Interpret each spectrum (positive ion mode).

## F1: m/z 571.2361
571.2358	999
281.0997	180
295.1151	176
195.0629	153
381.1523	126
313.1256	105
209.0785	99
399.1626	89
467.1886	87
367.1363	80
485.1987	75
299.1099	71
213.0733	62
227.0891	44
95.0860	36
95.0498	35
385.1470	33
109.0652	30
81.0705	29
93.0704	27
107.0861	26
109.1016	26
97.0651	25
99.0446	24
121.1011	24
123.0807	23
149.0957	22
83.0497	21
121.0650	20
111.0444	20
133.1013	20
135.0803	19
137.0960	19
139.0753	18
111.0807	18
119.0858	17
C25H40NaO13+; most likely C25H40O13 as [M+Na]+. No structure assigned. Likely class: Carboxylic acids and derivatives. It comes off at 514 s.
Candidates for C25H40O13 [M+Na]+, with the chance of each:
8% COC(=O)CC(C)OC(=O)CC(C)OC(=O)CC(C)OC(=O)CC(C)OC(=O)CC(C)OC(=O)CC(C)O (in silico)
5% CCC(O)C(=O)OC(CC)C(=O)OC(CC)C(=O)OC(CC)C(=O)OC(CC)C(=O)OC(CC)C(=O)OC
87% none of these
Peak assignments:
m/z 571.2358 precursor
m/z 485.1987 C21H34NaO11+ (loss of C4H6O2)
m/z 467.1886 C21H32NaO10+
m/z 399.1626 C17H28NaO9+
m/z 385.1470 C16H26NaO9+
m/z 381.1523 C17H26NaO8+
m/z 367.1363 C16H24NaO8+
m/z 313.1256 C13H22NaO7+
m/z 299.1099 C12H20NaO7+
m/z 295.1151 C13H20NaO6+
m/z 281.0997 C12H18NaO6+
m/z 227.0891 C9H16NaO5+
m/z 213.0733 C8H14NaO5+
m/z 209.0785 C9H14NaO4+
m/z 195.0629 C8H12NaO4+
m/z 139.0753 C8H11O2+
m/z 137.0960 C9H13O+
m/z 121.0650 C8H9O+
m/z 119.0858 C9H11+
m/z 111.0807 C7H11O+
m/z 111.0444 C6H7O2+
m/z 109.1016 C8H13+
m/z 109.0652 C7H9O+
m/z 107.0861 C8H11+
m/z 99.0446 C5H7O2+
m/z 97.0651 C6H9O+
m/z 95.0860 C7H11+
m/z 95.0498 C6H7O+
m/z 93.0704 C7H9+
m/z 83.0497 C5H7O+
m/z 81.0705 C6H9+

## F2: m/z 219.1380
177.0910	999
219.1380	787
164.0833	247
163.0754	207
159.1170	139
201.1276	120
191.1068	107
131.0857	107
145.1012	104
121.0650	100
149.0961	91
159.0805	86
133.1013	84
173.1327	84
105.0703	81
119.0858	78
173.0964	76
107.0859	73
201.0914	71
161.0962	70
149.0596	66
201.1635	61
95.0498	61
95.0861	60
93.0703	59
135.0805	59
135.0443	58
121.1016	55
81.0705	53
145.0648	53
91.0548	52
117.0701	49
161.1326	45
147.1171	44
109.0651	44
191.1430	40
Ion formula C14H19O2+; adduct and structure open. It comes off at 515 s.
Peak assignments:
m/z 219.1380 precursor
m/z 201.1276 C14H17O+ (loss of H2O)
m/z 191.1430 C13H19O+ (loss of CO)
m/z 191.1068 C12H15O2+ (loss of C2H4)
m/z 177.0910 C11H13O2+ (loss of C3H6)
m/z 173.1327 C13H17+ (loss of CH2O2)
m/z 173.0964 C12H13O+ (loss of C2H6O)
m/z 164.0833 C10H12O2+•
m/z 163.0754 C10H11O2+ (loss of C4H8)
m/z 161.1326 C12H17+ (loss of C2H2O2)
m/z 161.0962 C11H13O+ (loss of C3H6O)
m/z 159.1170 C12H15+ (loss of C2H4O2)
m/z 159.0805 C11H11O+ (loss of C3H8O)
m/z 149.0596 C9H9O2+ (loss of C5H10)
m/z 147.1171 C11H15+ (loss of C3H4O2)
m/z 145.1012 C11H13+ (loss of C3H6O2)
m/z 145.0648 C10H9O+ (loss of C4H10O)
m/z 135.0443 C8H7O2+ (loss of C6H12)
m/z 131.0857 C10H11+ (loss of C4H8O2)
m/z 121.0650 C8H9O+ (loss of C6H10O)
m/z 119.0858 C9H11+
m/z 117.0701 C9H9+
m/z 109.0651 C7H9O+
m/z 107.0859 C8H11+
m/z 105.0703 C8H9+
m/z 95.0861 C7H11+
m/z 95.0498 C6H7O+
m/z 93.0703 C7H9+
m/z 91.0548 C7H7+
m/z 81.0705 C6H9+

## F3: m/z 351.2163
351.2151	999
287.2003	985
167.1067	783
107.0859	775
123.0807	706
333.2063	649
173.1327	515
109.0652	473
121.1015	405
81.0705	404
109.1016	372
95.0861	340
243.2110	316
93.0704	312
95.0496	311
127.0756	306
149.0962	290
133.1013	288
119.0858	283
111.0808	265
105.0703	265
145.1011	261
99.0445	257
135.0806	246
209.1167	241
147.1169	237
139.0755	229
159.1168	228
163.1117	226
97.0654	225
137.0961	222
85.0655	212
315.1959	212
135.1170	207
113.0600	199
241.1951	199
No confident match or formula. It comes off at 519 s.

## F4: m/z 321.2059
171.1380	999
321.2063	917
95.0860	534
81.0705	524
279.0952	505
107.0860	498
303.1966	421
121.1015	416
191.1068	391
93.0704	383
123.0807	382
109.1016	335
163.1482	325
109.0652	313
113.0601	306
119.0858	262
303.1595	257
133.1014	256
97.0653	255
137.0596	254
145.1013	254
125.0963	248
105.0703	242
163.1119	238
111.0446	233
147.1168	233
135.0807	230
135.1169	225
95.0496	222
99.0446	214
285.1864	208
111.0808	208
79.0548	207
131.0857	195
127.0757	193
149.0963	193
Ion formula C19H29O4+; adduct and structure open. It comes off at 521 s.
Peak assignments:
m/z 321.2063 precursor
m/z 303.1966 C19H27O3+ (loss of H2O)
m/z 285.1864 C19H25O2+ (loss of 2 H2O)
m/z 191.1068 C12H15O2+
m/z 171.1380 C10H19O2+
m/z 163.1482 C12H19+
m/z 163.1119 C11H15O+
m/z 147.1168 C11H15+
m/z 145.1013 C11H13+
m/z 137.0596 C8H9O2+
m/z 135.1169 C10H15+
m/z 131.0857 C10H11+
m/z 127.0757 C7H11O2+
m/z 125.0963 C8H13O+
m/z 119.0858 C9H11+
m/z 113.0601 C6H9O2+
m/z 111.0808 C7H11O+
m/z 111.0446 C6H7O2+
m/z 109.1016 C8H13+
m/z 109.0652 C7H9O+
m/z 107.0860 C8H11+
m/z 105.0703 C8H9+
m/z 99.0446 C5H7O2+
m/z 97.0653 C6H9O+
m/z 95.0860 C7H11+
m/z 95.0496 C6H7O+
m/z 93.0704 C7H9+
m/z 81.0705 C6H9+
m/z 79.0548 C6H7+

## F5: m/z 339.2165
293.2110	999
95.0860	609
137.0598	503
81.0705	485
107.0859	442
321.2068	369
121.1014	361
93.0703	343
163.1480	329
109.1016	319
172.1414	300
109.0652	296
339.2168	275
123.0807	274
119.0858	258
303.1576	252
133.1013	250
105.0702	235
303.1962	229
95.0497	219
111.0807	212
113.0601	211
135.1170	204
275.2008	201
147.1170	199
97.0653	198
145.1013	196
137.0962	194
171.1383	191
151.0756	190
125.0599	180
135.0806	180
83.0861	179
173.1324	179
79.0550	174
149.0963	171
C19H31O5+; most likely C19H30O5 as [M+H]+. No structure assigned. It comes off at 522 s.
Peak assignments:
m/z 339.2168 precursor
m/z 321.2068 C19H29O4+ (loss of H2O)
m/z 303.1962 C19H27O3+ (loss of 2 H2O)
m/z 293.2110 C18H29O3+ (loss of CH2O2)
m/z 275.2008 C18H27O2+ (loss of CH2O2 + H2O)
m/z 173.1324 C13H17+
m/z 171.1383 C10H19O2+
m/z 163.1480 C12H19+
m/z 151.0756 C9H11O2+
m/z 147.1170 C11H15+
m/z 145.1013 C11H13+
m/z 137.0962 C9H13O+
m/z 137.0598 C8H9O2+
m/z 135.1170 C10H15+
m/z 125.0599 C7H9O2+
m/z 119.0858 C9H11+
m/z 113.0601 C6H9O2+
m/z 111.0807 C7H11O+
m/z 109.1016 C8H13+
m/z 109.0652 C7H9O+
m/z 107.0859 C8H11+
m/z 105.0702 C8H9+
m/z 97.0653 C6H9O+
m/z 95.0860 C7H11+
m/z 95.0497 C6H7O+
m/z 93.0703 C7H9+
m/z 83.0861 C6H11+
m/z 81.0705 C6H9+
m/z 79.0550 C6H7+

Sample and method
Source given for the study: Lingulodinium
MS platform: Q Exactive
Material: sea spray aerosol (PPL extracted)
Method: positive mode
Setting: coastal pier, red tide bloom
Title: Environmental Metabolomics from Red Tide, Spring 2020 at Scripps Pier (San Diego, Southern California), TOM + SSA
